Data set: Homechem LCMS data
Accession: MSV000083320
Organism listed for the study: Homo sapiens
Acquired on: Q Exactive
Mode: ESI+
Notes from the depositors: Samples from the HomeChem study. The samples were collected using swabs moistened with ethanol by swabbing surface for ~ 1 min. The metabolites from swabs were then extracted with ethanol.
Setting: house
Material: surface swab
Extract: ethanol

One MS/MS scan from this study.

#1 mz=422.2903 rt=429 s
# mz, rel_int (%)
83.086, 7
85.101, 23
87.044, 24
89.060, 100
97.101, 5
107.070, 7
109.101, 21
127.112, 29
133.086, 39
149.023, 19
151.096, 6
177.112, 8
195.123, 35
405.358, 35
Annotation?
Tentative composition C24H40NO5+. (p = 0.84).
Peaks: 83.086 = C6H11+; 85.101 = C6H13+; 87.044 = C4H7O2+; 97.101 = C7H13+; 107.070 = C4H11O3+; 109.101 = C8H13+; 127.112 = C8H15O+; 149.023 = C8H5O3+; 151.096 = C6H15O4+; 195.123 = C8H19O5+
